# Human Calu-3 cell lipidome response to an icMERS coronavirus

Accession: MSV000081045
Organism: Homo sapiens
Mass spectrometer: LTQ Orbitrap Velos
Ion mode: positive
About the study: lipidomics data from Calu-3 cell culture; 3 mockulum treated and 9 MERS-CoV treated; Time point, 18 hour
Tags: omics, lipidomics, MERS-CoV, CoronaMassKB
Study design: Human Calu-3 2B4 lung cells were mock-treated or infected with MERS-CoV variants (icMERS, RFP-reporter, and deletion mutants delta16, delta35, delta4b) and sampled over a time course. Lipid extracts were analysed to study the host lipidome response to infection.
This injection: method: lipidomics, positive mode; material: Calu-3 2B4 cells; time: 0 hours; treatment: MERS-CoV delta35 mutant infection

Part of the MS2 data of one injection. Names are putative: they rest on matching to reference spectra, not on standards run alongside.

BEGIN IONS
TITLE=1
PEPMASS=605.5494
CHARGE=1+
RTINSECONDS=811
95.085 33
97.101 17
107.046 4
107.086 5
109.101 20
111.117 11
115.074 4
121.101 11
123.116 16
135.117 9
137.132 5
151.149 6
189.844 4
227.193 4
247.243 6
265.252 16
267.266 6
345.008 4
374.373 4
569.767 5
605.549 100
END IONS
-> Likely formula C39H74O5 ([M+H-H2O]+, ion C39H73O4+). Class: Glycerolipids.
Peak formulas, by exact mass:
605.549: C39H73O4+ precursor
265.252: C18H33O+
137.132: C10H17+
135.117: C10H15+
123.116: C9H15+
121.101: C9H13+
111.117: C8H15+
109.101: C8H13+
107.086: C8H11+
97.101: C7H13+
95.085: C7H11+

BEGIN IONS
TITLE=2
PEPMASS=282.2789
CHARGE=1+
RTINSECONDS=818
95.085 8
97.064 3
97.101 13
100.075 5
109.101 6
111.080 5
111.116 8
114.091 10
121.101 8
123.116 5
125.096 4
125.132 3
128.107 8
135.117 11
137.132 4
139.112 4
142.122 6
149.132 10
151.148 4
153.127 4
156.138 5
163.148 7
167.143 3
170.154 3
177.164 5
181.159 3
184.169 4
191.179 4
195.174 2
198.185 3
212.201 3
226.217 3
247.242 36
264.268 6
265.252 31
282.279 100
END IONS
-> Lipid FA 18:1 amide (C18H35NO, [M+H]+), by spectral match. Class: fatty acid amide.
Peak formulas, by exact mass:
282.279: C18H36NO+ precursor
265.252: C18H33O+ loss of NH3
247.242: C18H31+ loss of H2O + NH3
226.217: C14H28NO+ loss of C4H8
212.201: C13H26NO+ loss of C5H10
198.185: C12H24NO+ loss of C6H12
195.174: C13H23O+ loss of C5H13N
184.169: C11H22NO+ loss of C7H14
181.159: C12H21O+
170.154: C10H20NO+
167.143: C11H19O+
156.138: C9H18NO+
153.127: C10H17O+
151.148: C11H19+
149.132: C11H17+
142.122: C8H16NO+
139.112: C9H15O+
137.132: C10H17+
135.117: C10H15+
128.107: C7H14NO+
125.132: C9H17+
125.096: C8H13O+
123.116: C9H15+
121.101: C9H13+
114.091: C6H12NO+
111.116: C8H15+
111.080: C7H11O+
109.101: C8H13+
100.075: C5H10NO+
97.101: C7H13+
97.064: C6H9O+
95.085: C7H11+

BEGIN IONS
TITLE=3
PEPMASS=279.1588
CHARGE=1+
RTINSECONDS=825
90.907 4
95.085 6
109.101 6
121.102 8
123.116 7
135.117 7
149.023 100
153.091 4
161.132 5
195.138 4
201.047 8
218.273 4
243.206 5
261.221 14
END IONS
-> Likely formula C16H22O4 ([M+H]+, ion C16H23O4+). Class: Benzene and substituted derivatives.
Peak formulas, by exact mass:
195.138: C12H19O2+ loss of C4H4O2
161.132: C12H17+
153.091: C9H13O2+
149.023: C8H5O3+
135.117: C10H15+
123.116: C9H15+
121.102: C9H13+
109.101: C8H13+
95.085: C7H11+
Chance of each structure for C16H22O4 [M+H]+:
0.30 Dibutyl phthalate, CCCCOC(=O)c1ccccc1C(=O)OCCCC
0.05 Diisobutyl phthalate, CC(C)COC(=O)c1ccccc1C(=O)OCC(C)C
0.65 other

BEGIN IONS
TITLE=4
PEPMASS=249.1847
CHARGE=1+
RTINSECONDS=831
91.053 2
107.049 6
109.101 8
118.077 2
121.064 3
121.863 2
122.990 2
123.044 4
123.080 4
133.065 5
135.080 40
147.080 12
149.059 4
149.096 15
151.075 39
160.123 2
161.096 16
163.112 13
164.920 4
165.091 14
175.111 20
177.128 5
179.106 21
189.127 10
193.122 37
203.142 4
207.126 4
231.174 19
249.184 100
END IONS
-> Likely formula C16H24O2 ([M+H]+, ion C16H25O2+).
Peak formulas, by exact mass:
249.184: C16H25O2+ precursor
231.174: C16H23O+ loss of H2O
193.122: C12H17O2+ loss of C4H8
189.127: C13H17O+ loss of C3H8O
179.106: C11H15O2+ loss of C5H10
177.128: C12H17O+ loss of C4H8O
175.111: C12H15O+ loss of C4H10O
165.091: C10H13O2+ loss of C6H12
163.112: C11H15O+ loss of C5H10O
161.096: C11H13O+ loss of C5H12O
151.075: C9H11O2+ loss of C7H14
149.096: C10H13O+
149.059: C9H9O2+
147.080: C10H11O+
135.080: C9H11O+
133.065: C9H9O+
123.080: C8H11O+
123.044: C7H7O2+
121.064: C8H9O+
109.101: C8H13+
107.049: C7H7O+

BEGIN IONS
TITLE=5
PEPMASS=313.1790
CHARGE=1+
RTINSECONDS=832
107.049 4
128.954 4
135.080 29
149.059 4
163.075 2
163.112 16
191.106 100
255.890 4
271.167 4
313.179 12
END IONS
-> Composition C20H25O3+; not identified further.
Peak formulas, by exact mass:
313.179: C20H25O3+ precursor
191.106: C12H15O2+
163.112: C11H15O+
135.080: C9H11O+
107.049: C7H7O+

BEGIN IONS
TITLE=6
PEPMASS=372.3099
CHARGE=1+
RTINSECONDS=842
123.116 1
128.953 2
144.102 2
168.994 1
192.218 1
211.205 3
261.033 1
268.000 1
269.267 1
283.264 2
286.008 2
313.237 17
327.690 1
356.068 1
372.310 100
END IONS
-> Composition C21H42NO4+; not identified further.
Peak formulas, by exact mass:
372.310: C21H42NO4+ precursor
313.237: C18H33O4+ loss of C3H9N
283.264: C18H35O2+ loss of C3H7NO2
211.205: C14H27O+
144.102: C7H14NO2+

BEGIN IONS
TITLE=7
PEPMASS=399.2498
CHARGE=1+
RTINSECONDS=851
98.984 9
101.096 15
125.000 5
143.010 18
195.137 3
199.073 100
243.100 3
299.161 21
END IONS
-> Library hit: Tri(butoxyethyl)phosphate; C18H39O7P; [M+H]+; CCCCOCCOP(=O)(OCCOCCCC)OCCOCCCC. (Organic acids and derivatives / Organic phosphoric acids and derivatives).
Peak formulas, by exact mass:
299.161: C12H28O6P+
243.100: C8H20O6P+
199.073: C6H16O5P+
143.010: C2H8O5P+
125.000: C2H6O4P+
101.096: C6H13O+
98.984: H4O4P+

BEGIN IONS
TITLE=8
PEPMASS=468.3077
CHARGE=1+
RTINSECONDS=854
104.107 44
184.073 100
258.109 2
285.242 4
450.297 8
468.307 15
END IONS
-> Fragments are those of a lysophosphatidylcholine. Mass fits LPC 14:0, C22H46NO7P, as [M+H]+. Branching and the place of the chain on the backbone are not determined.
Peak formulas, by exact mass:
468.307: C22H47NO7P+ precursor
450.297: C22H45NO6P+ loss of H2O
285.242: C17H33O3+
184.073: C5H15NO4P+
104.107: C5H14NO+

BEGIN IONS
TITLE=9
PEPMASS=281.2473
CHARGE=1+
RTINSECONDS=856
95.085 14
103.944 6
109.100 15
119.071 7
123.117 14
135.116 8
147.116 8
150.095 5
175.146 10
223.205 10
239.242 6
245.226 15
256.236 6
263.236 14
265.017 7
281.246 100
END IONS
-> Composition C18H33O2+; not identified further.
Peak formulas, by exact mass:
281.246: C18H33O2+ precursor
263.236: C18H31O+ loss of H2O
245.226: C18H29+ loss of 2 H2O
223.205: C15H27O+ loss of C3H6O
147.116: C11H15+
135.116: C10H15+
123.117: C9H15+
109.100: C8H13+
95.085: C7H11+

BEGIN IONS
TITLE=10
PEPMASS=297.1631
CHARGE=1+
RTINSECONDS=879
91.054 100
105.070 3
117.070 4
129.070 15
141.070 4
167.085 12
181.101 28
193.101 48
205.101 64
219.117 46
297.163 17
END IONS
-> Composition C23H21+; not identified further.
Peak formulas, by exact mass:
297.163: C23H21+ precursor
219.117: C17H15+ loss of C6H6
205.101: C16H13+ loss of C7H8
193.101: C15H13+
181.101: C14H13+
167.085: C13H11+
141.070: C11H9+
129.070: C10H9+
91.054: C7H7+

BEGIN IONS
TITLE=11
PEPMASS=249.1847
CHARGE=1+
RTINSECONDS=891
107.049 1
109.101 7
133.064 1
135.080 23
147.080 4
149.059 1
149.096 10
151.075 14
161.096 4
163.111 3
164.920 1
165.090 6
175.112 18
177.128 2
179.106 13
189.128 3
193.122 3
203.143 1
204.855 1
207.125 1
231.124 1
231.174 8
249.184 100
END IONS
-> Likely formula C16H24O2 ([M+H]+, ion C16H25O2+).
Peak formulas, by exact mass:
249.184: C16H25O2+ precursor
231.174: C16H23O+ loss of H2O
193.122: C12H17O2+ loss of C4H8
189.128: C13H17O+ loss of C3H8O
179.106: C11H15O2+ loss of C5H10
177.128: C12H17O+ loss of C4H8O
175.112: C12H15O+ loss of C4H10O
165.090: C10H13O2+ loss of C6H12
163.111: C11H15O+ loss of C5H10O
161.096: C11H13O+ loss of C5H12O
151.075: C9H11O2+ loss of C7H14
149.096: C10H13O+
149.059: C9H9O2+
147.080: C10H11O+
135.080: C9H11O+
133.064: C9H9O+
109.101: C8H13+
107.049: C7H7O+

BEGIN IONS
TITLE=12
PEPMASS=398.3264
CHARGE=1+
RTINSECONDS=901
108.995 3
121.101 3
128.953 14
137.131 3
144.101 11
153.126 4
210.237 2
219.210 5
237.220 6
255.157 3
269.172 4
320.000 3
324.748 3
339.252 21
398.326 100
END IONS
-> Composition C23H44NO4+; not identified further. Class: Fatty Acyls.
Peak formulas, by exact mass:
398.326: C23H44NO4+ precursor
339.252: C20H35O4+ loss of C3H9N
237.220: C16H29O+
219.210: C16H27+
153.126: C10H17O+
144.101: C7H14NO2+
137.131: C10H17+
121.101: C9H13+

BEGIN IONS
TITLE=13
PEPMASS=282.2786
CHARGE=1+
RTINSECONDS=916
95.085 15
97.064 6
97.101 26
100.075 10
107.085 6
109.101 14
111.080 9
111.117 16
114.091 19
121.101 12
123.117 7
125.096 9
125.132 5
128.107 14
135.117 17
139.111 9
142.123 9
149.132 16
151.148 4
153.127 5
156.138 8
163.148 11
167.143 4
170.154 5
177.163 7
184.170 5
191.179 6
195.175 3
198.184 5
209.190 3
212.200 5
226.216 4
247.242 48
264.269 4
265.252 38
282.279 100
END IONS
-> [M+H]+ of FA 18:1 amide, C18H35NO; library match, given at the level the spectrum supports. (fatty acid amide).
Peak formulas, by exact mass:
282.279: C18H36NO+ precursor
265.252: C18H33O+ loss of NH3
247.242: C18H31+ loss of H2O + NH3
226.216: C14H28NO+ loss of C4H8
212.200: C13H26NO+ loss of C5H10
198.184: C12H24NO+ loss of C6H12
195.175: C13H23O+ loss of C5H13N
184.170: C11H22NO+ loss of C7H14
170.154: C10H20NO+
167.143: C11H19O+
156.138: C9H18NO+
153.127: C10H17O+
151.148: C11H19+
149.132: C11H17+
142.123: C8H16NO+
139.111: C9H15O+
135.117: C10H15+
128.107: C7H14NO+
125.132: C9H17+
125.096: C8H13O+
123.117: C9H15+
121.101: C9H13+
114.091: C6H12NO+
111.117: C8H15+
111.080: C7H11O+
109.101: C8H13+
107.085: C8H11+
100.075: C5H10NO+
97.101: C7H13+
97.064: C6H9O+
95.085: C7H11+

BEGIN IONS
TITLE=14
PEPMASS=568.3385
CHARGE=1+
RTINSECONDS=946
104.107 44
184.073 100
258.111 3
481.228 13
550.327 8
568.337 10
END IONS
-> lysophosphatidylcholine; LPC 22:6; C30H50NO7P; [M+H]+.
Peak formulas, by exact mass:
568.337: C30H51NO7P+ precursor
550.327: C30H49NO6P+ loss of H2O
184.073: C5H15NO4P+
104.107: C5H14NO+

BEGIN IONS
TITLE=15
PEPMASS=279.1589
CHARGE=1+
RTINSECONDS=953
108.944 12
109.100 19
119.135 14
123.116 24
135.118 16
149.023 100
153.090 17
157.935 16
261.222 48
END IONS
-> Likely formula C16H22O4 ([M+H]+, ion C16H23O4+). Class: Benzene and substituted derivatives.
Peak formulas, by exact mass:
153.090: C9H13O2+
149.023: C8H5O3+
123.116: C9H15+
109.100: C8H13+
Chance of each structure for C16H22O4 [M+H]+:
0.30 Dibutyl phthalate, CCCCOC(=O)c1ccccc1C(=O)OCCCC
0.03 Diisobutyl phthalate, CC(C)COC(=O)c1ccccc1C(=O)OCC(C)C
0.67 other

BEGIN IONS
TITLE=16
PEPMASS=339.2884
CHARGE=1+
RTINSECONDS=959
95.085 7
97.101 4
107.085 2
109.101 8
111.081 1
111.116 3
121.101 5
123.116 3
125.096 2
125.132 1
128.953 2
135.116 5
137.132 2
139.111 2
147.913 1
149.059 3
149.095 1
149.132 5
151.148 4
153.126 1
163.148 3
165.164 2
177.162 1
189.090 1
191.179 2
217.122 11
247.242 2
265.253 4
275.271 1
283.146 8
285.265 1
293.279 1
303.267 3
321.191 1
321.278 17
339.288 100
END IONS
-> Composition C21H39O3+; not identified further.
Peak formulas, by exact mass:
339.288: C21H39O3+ precursor
321.278: C21H37O2+ loss of H2O
303.267: C21H35O+ loss of 2 H2O
265.253: C18H33O+ loss of C3H6O2
247.242: C18H31+ loss of C3H8O3
191.179: C14H23+
165.164: C12H21+
163.148: C12H19+
153.126: C10H17O+
151.148: C11H19+
149.132: C11H17+
139.111: C9H15O+
137.132: C10H17+
135.116: C10H15+
125.132: C9H17+
125.096: C8H13O+
123.116: C9H15+
121.101: C9H13+
111.116: C8H15+
111.081: C7H11O+
109.101: C8H13+
107.085: C8H11+
97.101: C7H13+
95.085: C7H11+

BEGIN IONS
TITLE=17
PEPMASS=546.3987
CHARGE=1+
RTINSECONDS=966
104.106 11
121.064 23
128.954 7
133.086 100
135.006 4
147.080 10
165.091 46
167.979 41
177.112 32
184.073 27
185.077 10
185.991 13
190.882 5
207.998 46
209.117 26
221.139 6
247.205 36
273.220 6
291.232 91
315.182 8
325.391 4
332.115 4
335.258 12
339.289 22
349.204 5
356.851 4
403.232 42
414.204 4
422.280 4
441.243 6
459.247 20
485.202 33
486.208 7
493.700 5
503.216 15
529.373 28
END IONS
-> Likely formula C29H52O8 ([M+NH4]+, ion C29H56NO8+).
Peak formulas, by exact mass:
529.373: C29H53O8+ loss of NH3
403.232: C20H35O8+
339.289: C21H39O3+
291.232: C19H31O2+
273.220: C19H29O+
247.205: C17H27O+
209.117: C12H17O3+
184.073: C9H12O4+•
165.091: C10H13O2+
147.080: C10H11O+
121.064: C8H9O+
Chance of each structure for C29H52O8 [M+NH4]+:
0.20 CCCCCCCCCc1ccc(OCCOCCOCCOCCOCCOCCOCCO)cc1
0.17 CCCCCCC(C)(C)c1ccc(OCCOCCOCCOCCOCCOCCOCCO)cc1
0.63 other

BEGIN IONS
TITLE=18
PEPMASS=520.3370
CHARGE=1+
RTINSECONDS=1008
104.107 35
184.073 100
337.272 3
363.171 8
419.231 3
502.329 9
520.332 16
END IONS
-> LPC 18:2, C26H50NO7P, [M+H]+; lysophosphatidylcholine by its class-specific fragments.
Peak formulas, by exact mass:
502.329: C26H49NO6P+ loss of H2O
184.073: C5H15NO4P+
104.107: C5H14NO+
